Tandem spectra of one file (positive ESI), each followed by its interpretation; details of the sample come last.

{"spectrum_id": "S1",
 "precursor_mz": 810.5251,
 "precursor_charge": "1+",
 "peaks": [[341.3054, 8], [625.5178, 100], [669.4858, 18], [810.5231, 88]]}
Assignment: phosphatidylserine; PS 38:5; C44H76NO10P; [M+H]+. Elutes at 5.5 min.
Peaks:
- 810.5231 C44H77NO10P+ (precursor)
- 669.4858 C38H70O7P+
- 341.3054 C21H41O3+

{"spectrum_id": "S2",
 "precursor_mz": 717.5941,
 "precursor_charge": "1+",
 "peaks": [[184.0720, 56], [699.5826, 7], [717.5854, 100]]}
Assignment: Lipid SM 35:1;O2 (C40H81N2O6P, [M+H]+); chains and positions are not fixed. Elutes at 5.5 min.
Peaks:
- 717.5854 C40H82N2O6P+ (precursor)
- 699.5826 C40H80N2O5P+
- 184.0720 C5H15NO4P+

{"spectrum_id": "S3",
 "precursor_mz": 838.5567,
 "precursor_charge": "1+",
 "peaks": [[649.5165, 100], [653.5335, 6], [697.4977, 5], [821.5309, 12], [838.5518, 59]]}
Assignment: [M+NH4]+ of PG 40:7, C46H77O10P (rule-based lipid annotation). Only the total of carbons and double bonds is known. Elutes at 5.3 min.
Peaks:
- 838.5518 C46H81NO10P+ (precursor)
- 821.5309 C46H78O10P+
- 653.5335 C39H73O7+

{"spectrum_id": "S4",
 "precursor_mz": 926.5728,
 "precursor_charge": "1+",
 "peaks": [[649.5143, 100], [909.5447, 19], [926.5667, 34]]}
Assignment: Ion C49H85NO13P+, likely [M+NH4]+ of C49H81O13P; structure open. Class: Glycerophospholipids. Elutes at 5.1 min.
Peaks:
- 926.5667 C49H85NO13P+ (precursor)
- 909.5447 C49H82O13P+

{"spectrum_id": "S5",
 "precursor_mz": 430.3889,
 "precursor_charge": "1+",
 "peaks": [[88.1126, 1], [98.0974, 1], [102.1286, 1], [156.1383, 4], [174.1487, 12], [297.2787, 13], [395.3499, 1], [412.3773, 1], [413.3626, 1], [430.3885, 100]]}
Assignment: Ion C25H52NO4+, likely [M+H]+ of C25H51NO4; structure open. Class: Fatty Acyls. Elutes at 4.2 min.
Peaks:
- 430.3885 C25H52NO4+ (precursor)
- 413.3626 C25H49O4+
- 412.3773 C25H50NO3+
- 395.3499 C25H47O3+
- 297.2787 C19H37O2+
- 174.1487 C9H20NO2+
- 156.1383 C9H18NO+
- 102.1286 C6H16N+
- 98.0974 C6H12N+
- 88.1126 C5H14N+
Structure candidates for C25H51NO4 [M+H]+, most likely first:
- CCCCCCCCCCCCCCCC(=O)OC(C)CN(CC(C)O)CC(C)O (in silico) 0.17
- other 0.83

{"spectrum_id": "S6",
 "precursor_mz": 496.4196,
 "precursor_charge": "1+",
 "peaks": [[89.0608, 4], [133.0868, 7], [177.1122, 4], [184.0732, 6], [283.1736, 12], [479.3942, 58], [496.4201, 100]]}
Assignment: Ion C26H58NO7+, likely [M+NH4]+ of C26H54O7; structure open. Class: Organooxygen compounds. Elutes at 2.6 min.
Peaks:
- 496.4201 C26H58NO7+ (precursor)
- 479.3942 C26H55O7+
- 283.1736 C12H27O7+
Structure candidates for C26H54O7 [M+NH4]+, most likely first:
- 3,6,9,12,15,18-Hexaoxadotriacontan-1-ol, CCCCCCCCCCCCCCOCCOCCOCCOCCOCCOCCO 0.30
- CCCCCCCCCCCCC(C)OCCOCCOCCOCCOCCOCCO (in silico) 0.07
- other 0.63

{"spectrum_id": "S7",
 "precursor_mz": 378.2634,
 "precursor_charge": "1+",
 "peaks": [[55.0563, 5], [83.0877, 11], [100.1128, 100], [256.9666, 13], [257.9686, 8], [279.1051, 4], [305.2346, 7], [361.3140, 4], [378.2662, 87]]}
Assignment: Ion C22H36NO4+, likely [M+H]+ of C22H35NO4; structure open. Elutes at 1.1 min.
Peaks:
- 378.2662 C22H36NO4+ (precursor)
- 100.1128 C6H14N+

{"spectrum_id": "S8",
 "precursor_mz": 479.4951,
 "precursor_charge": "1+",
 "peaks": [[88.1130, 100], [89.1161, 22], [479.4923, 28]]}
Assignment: The ion is C31H63N2O+. Elutes at 5.1 min.
Peaks:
- 479.4923 C31H63N2O+ (precursor)
- 88.1130 C5H14N+

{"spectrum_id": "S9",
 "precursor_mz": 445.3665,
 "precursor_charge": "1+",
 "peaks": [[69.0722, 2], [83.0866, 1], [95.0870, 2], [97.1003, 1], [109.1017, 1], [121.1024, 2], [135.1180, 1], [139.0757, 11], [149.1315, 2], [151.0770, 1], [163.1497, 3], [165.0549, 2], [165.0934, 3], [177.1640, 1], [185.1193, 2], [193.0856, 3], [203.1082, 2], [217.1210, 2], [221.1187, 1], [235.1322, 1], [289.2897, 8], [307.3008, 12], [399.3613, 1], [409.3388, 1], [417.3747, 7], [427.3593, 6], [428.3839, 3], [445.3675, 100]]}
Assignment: The ion is C29H49O3+. Elutes at 5.9 min.
Peaks:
- 445.3675 C29H49O3+ (precursor)
- 427.3593 C29H47O2+
- 417.3747 C28H49O2+
- 399.3613 C28H47O+
- 307.3008 C21H39O+
- 289.2897 C21H37+
- 235.1322 C14H19O3+
- 221.1187 C13H17O3+
- 217.1210 C14H17O2+
- 193.0856 C11H13O3+
- 177.1640 C13H21+
- 165.0549 C9H9O3+
- 149.1315 C11H17+
- 139.0757 C8H11O2+
- 135.1180 C10H15+
- 109.1017 C8H13+
- 97.1003 C7H13+
- 83.0866 C6H11+

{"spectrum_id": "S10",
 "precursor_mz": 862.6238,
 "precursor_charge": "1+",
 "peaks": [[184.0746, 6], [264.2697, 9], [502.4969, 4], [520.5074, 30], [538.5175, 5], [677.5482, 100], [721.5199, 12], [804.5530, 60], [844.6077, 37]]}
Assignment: Ion C46H88NO13+, likely [M+H]+ of C46H87NO13; structure open. Class: Sphingolipids. Elutes at 5.8 min.
Peaks:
- 538.5175 C34H68NO3+
- 520.5074 C34H66NO2+
- 502.4969 C34H64NO+
- 264.2697 C18H34N+
- 184.0746 C12H10NO+

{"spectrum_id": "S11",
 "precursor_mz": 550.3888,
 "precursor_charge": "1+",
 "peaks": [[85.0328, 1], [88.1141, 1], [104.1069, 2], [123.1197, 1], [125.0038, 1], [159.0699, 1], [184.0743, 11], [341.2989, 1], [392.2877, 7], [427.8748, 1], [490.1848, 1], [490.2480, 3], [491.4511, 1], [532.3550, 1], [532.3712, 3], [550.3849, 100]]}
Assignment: [M+H]+ of LPC 20:1, C28H56NO7P (rule-based lipid annotation). Elutes at 2.7 min.
Peaks:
- 550.3849 C28H57NO7P+ (precursor)
- 184.0743 C5H15NO4P+
- 104.1069 C5H14NO+

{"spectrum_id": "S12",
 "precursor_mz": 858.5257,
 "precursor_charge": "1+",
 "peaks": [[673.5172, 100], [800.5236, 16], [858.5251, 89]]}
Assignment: phosphatidylserine; PS 42:9; C48H76NO10P; [M+H]+. Elutes at 5.0 min.
Peaks:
- 858.5251 C48H77NO10P+ (precursor)
- 800.5236 C46H75NO8P+

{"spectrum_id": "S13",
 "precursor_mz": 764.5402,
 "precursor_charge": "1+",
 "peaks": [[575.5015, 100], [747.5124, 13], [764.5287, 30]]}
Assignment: PG 34:2, C40H75O10P, [M+NH4]+; phosphatidylglycerol (or its isomer BMP) by its class-specific fragments. Elutes at 5.3 min.
Peaks:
- 747.5124 C40H76O10P+
- 575.5015 C37H67O4+

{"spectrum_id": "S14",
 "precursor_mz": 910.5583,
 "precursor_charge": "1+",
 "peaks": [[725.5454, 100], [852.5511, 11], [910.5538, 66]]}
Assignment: Level 3: PS 46:11 | C52H80NO10P | [M+H]+. Elutes at 5.3 min.
Peaks:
- 910.5538 C52H81NO10P+ (precursor)
- 852.5511 C50H79NO8P+

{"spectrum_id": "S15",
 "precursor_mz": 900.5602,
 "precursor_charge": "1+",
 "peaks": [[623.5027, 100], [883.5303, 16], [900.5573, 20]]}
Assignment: Ion C47H83NO13P+, likely [M+NH4]+ of C47H79O13P; structure open. Class: Glycerophospholipids. Elutes at 5.0 min.
Peaks:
- 900.5573 C47H83NO13P+ (precursor)
- 883.5303 C47H80O13P+

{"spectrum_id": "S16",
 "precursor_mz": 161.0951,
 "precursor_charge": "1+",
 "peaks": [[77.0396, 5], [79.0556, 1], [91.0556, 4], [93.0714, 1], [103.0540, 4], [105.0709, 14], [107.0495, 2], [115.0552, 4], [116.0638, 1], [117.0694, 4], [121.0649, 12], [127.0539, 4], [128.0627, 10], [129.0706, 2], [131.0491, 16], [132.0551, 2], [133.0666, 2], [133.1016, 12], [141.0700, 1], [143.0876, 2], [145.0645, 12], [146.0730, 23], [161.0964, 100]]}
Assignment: The ion is C11H13O+. Elutes at 2.6 min.
Peaks:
- 161.0964 C11H13O+ (precursor)
- 146.0730 C10H10O+•
- 145.0645 C10H9O+
- 133.1016 C10H13+
- 131.0491 C9H7O+
- 129.0706 C10H9+
- 128.0627 C10H8+•
- 127.0539 C10H7+
- 121.0649 C8H9O+
- 117.0694 C9H9+
- 115.0552 C9H7+
- 107.0495 C7H7O+
- 105.0709 C8H9+
- 103.0540 C8H7+
- 77.0396 C6H5+

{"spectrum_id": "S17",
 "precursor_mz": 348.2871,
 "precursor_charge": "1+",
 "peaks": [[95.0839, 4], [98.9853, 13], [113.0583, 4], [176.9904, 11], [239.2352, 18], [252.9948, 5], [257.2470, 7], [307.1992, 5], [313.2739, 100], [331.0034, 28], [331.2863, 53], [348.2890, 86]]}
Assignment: The ion is C20H39NNaO2+. Another ion of the same compound would help confirm this. Elutes at 2.5 min.
Peaks:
- 348.2890 C20H39NNaO2+ (precursor)
- 257.2470 C16H33O2+
- 239.2352 C16H31O+
- 113.0583 C4H10NaO2+

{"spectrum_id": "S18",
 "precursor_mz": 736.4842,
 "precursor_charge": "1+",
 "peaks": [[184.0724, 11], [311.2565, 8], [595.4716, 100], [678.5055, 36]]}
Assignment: The ion is C41H71NO8P+. Elutes at 5.4 min.
Peaks:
- 595.4716 C39H63O4+
- 311.2565 C19H35O3+
- 184.0724 C5H15NO4P+

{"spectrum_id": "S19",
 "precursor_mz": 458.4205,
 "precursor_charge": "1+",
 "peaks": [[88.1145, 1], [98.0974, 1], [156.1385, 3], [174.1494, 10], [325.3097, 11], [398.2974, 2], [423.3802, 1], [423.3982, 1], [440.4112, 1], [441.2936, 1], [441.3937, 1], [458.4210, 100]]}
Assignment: The ion is C27H56NO4+. Class: Fatty Acyls. Elutes at 5.2 min.
Peaks:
- 458.4210 C27H56NO4+ (precursor)
- 441.3937 C27H53O4+
- 440.4112 C27H54NO3+
- 325.3097 C21H41O2+
- 174.1494 C9H20NO2+
- 156.1385 C9H18NO+
- 98.0974 C6H12N+

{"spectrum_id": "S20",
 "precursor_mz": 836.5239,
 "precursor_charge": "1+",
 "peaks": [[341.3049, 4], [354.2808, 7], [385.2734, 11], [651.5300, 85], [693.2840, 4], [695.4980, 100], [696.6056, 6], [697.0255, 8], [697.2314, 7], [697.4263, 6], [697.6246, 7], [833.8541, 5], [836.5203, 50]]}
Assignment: Fragments are those of a phosphatidylethanolamine. Mass fits PE 44:12, C49H74NO8P, as [M+H]+. Elutes at 5.7 min.
Peaks:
- 836.5203 C49H75NO8P+ (precursor)
- 697.4263 C41H62O7P+
- 354.2808 C24H36NO+
- 341.3049 C21H41O3+

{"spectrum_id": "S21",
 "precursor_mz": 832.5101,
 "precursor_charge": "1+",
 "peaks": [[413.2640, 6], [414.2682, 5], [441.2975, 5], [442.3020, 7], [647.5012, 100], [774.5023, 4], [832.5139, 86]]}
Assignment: Fragments are those of a phosphatidylserine. Mass fits PS 40:8, C46H74NO10P, as [M+H]+. Elutes at 4.7 min.
Peaks:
- 832.5139 C46H75NO10P+ (precursor)
- 774.5023 C44H73NO8P+
- 413.2640 C19H42O7P+

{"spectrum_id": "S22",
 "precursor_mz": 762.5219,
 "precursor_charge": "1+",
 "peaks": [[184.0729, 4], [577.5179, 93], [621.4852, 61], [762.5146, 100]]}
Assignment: phosphatidylserine; PS 34:1; C40H76NO10P; [M+H]+. Elutes at 5.6 min.
Peaks:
- 621.4852 C34H70O7P+
- 577.5179 C37H69O4+

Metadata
Organism or sample type: Mus musculus
Genotype: db/m
Enos background: +/+
Material: retina
Health: control
Project: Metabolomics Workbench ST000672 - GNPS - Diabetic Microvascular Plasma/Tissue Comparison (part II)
